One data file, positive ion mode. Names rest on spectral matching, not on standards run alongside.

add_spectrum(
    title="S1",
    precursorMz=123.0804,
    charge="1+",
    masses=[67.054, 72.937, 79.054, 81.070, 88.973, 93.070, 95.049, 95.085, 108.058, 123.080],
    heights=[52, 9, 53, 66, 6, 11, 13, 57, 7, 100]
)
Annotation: C8H11O+; most likely C8H10O as [M+H]+. No structure assigned.
Candidates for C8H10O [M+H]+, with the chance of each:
4-Ethylphenol, CCc1ccc(O)cc1 0.14
1-Phenylethanol, CC(O)c1ccccc1 0.07
2-Ethylphenol, CCc1ccccc1O 0.04
2-Methylbenzyl alcohol, Cc1ccccc1CO 0.03
other 0.72

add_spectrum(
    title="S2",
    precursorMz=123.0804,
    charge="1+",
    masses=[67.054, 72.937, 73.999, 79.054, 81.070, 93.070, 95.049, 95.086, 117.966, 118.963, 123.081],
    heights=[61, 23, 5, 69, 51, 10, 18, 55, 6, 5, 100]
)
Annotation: C8H11O+; most likely C8H10O as [M+H]+. No structure assigned.
Candidates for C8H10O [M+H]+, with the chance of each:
4-Ethylphenol, CCc1ccc(O)cc1 0.14
1-Phenylethanol, CC(O)c1ccccc1 0.07
2-Ethylphenol, CCc1ccccc1O 0.04
2-Methylbenzyl alcohol, Cc1ccccc1CO 0.03
other 0.72

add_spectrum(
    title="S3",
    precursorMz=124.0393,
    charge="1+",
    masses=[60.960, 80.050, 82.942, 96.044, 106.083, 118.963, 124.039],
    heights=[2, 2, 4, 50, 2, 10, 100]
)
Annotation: C6H6NO2+; most likely C6H5NO2 as [M+H]+. No structure assigned.
Candidates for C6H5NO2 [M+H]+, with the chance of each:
nicotinic acid, O=C(O)c1cccnc1 0.16
Isonicotinic acid, O=C(O)c1ccncc1 0.14
1H-azepine-4,5-dione, O=c1cc[nH]ccc1=O 0.05
1,4-dihydrofuro[3,4-b]pyrrol-6-one, O=C1OCc2cc[nH]c21 0.04
other 0.61

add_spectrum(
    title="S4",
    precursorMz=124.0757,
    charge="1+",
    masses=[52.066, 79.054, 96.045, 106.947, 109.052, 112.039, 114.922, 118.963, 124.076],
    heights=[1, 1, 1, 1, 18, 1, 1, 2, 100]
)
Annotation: C7H10NO+; most likely C7H9NO as [M+H]+. No structure assigned.
Candidates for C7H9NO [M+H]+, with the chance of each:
o-Anisidine, COc1ccccc1N 0.22
other 0.78

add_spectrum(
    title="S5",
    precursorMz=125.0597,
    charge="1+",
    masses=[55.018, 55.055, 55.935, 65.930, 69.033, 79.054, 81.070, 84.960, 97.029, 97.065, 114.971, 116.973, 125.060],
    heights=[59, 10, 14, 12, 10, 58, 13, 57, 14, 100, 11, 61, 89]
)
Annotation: Composition C7H9O2+; not identified further.
Candidates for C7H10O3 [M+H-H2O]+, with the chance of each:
5-oxohept-6-enoic acid, C=CC(=O)CCCC(=O)O 0.07
4-oxohept-6-enoic acid, C=CCC(=O)CCC(=O)O 0.03
other 0.90

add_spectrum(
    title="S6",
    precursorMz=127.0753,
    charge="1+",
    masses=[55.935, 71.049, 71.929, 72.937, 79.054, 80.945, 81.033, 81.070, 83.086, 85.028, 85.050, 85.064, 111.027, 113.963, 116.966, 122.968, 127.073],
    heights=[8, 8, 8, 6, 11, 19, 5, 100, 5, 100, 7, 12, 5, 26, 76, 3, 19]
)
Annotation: Composition C7H11O2+; not identified further.

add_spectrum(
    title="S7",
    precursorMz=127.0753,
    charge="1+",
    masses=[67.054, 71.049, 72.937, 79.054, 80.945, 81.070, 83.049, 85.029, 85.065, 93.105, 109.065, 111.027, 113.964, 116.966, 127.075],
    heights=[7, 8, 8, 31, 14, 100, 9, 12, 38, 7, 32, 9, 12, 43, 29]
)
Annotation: Composition C7H11O2+; not identified further.

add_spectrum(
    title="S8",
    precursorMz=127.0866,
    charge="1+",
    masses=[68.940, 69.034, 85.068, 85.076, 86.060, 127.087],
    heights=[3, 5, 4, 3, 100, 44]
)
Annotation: Composition C6H11N2O+; not identified further.

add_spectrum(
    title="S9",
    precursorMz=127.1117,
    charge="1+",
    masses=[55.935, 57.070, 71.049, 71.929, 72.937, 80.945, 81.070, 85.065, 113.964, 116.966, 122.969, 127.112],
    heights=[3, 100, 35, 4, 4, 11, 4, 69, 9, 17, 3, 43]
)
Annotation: Composition C8H15O+; not identified further.
Candidates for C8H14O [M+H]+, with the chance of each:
6-Methyl-2-hepten-4-one, CC=CC(=O)CC(C)C 0.09
2-Octen-4-one, CC=CC(=O)CCCC 0.08
other 0.83

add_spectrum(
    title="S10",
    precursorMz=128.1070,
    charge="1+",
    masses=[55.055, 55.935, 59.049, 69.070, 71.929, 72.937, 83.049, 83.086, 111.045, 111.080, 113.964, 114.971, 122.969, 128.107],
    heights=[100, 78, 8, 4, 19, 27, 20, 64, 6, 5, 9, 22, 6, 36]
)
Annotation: Composition C7H14NO+; not identified further.

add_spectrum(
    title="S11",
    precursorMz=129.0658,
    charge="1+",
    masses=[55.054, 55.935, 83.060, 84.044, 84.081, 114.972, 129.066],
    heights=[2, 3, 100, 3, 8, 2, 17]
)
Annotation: Composition C5H9N2O2+; not identified further.
Candidates, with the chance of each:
Glutamine, NC(=O)CCC(N)C(=O)O as [M+H-H2O]+ 0.30
2-Amino-4-cyanobutanoic acid, N#CCCC(N)C(=O)O as [M+H]+ 0.17
5-amino-3,4-dihydro-2H-pyrrole-2-carboxylic acid, NC1=NC(C(=O)O)CC1 as [M+H]+ 0.06
other 0.47

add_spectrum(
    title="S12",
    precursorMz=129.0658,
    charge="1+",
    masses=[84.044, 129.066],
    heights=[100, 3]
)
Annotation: Composition C5H9N2O2+; not identified further.
Candidates, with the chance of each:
Glutamine, NC(=O)CCC(N)C(=O)O as [M+H-H2O]+ 0.30
pyroglutamine, NC1CCC(=O)NC1=O as [M+H]+ 0.06
other 0.64

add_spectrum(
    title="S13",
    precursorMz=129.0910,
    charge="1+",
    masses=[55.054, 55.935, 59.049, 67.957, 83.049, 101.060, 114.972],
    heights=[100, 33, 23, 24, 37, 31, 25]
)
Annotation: Composition C7H13O2+; not identified further.
Candidates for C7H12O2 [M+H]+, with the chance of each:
Ethyl 4-pentenoate, C=CCCC(=O)OCC 0.16
Ethyl 2-methylbut-2-enoate, CC=C(C)C(=O)OCC 0.04
other 0.80

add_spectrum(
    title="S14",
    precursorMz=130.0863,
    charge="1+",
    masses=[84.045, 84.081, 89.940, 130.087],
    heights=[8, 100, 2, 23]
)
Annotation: C6H12NO2+; most likely C6H11NO2 as [M+H]+. No structure assigned. Likely class: Carboxylic acids and derivatives.
Candidates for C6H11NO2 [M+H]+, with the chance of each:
Pipecolic acid, O=C(O)C1CCCCN1 0.48
N-Methyl-L-proline, CN1CCCC1C(=O)O 0.04
other 0.48

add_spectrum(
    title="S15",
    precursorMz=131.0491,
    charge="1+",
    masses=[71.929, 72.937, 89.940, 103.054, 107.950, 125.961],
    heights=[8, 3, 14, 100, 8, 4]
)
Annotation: [M+H-H2O]+, C9H8O2, O=C(O)C=Cc1ccccc1, Cinnamic acid [level 2].

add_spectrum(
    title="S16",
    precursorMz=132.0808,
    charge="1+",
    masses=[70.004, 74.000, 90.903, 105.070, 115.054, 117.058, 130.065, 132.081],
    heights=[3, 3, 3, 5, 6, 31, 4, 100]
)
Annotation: Composition C9H10N+; not identified further. Likely class: Indoles and derivatives.

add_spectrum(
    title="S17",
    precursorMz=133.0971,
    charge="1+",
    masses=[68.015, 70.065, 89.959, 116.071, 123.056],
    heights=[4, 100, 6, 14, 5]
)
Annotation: C5H13N2O2+; most likely C5H12N2O2 as [M+H]+. No structure assigned.
Candidates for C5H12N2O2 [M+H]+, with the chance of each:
Ornithine, NCCCC(N)C(=O)O 0.27
other 0.73

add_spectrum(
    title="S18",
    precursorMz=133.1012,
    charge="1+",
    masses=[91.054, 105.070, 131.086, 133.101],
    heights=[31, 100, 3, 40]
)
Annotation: Composition C10H13+; not identified further.

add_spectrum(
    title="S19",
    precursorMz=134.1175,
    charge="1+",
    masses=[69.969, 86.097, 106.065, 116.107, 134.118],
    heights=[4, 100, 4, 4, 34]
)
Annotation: Composition C6H16NO2+; not identified further.

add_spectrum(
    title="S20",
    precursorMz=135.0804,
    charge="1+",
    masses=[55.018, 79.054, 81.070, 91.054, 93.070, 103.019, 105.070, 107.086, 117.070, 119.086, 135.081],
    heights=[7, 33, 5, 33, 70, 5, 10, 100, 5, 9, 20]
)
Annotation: Composition C9H11O+; not identified further.

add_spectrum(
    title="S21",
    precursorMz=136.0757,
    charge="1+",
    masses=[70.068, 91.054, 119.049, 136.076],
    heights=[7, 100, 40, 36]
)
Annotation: Composition C8H10NO+; not identified further.

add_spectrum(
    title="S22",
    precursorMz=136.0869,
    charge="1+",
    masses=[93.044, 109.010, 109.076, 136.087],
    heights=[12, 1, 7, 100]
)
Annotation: C7H10N3+; most likely C7H9N3 as [M+H]+. No structure assigned.

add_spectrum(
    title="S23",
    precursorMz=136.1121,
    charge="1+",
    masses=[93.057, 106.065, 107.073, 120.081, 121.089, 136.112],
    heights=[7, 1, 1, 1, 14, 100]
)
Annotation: Composition C9H14N+; not identified further.

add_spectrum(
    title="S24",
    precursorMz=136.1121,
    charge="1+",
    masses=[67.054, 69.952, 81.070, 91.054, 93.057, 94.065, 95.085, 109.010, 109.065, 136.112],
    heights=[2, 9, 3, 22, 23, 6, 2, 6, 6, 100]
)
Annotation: Composition C9H14N+; not identified further.

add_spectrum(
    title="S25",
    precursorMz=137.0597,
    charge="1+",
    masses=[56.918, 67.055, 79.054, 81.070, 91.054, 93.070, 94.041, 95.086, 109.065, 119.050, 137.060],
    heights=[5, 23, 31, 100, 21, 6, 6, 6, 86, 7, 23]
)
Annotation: Composition C8H9O2+; not identified further.

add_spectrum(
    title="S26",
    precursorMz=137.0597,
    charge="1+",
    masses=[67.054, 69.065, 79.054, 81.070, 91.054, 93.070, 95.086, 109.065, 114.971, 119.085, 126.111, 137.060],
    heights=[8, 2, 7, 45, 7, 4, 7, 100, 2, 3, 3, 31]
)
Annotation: Composition C8H9O2+; not identified further.

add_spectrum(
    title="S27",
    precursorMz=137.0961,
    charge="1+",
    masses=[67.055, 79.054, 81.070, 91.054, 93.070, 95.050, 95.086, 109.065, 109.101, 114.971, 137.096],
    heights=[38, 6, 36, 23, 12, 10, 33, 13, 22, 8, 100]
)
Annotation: Composition C9H13O+; not identified further.

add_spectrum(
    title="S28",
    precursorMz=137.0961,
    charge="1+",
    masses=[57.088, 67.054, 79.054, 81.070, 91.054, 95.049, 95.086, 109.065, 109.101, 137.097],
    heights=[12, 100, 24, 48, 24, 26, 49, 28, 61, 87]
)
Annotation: Composition C9H13O+; not identified further.

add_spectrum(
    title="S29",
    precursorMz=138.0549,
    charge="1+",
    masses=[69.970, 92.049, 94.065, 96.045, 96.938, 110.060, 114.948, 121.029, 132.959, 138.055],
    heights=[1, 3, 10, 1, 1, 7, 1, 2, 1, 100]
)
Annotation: Composition C7H8NO2+; not identified further.
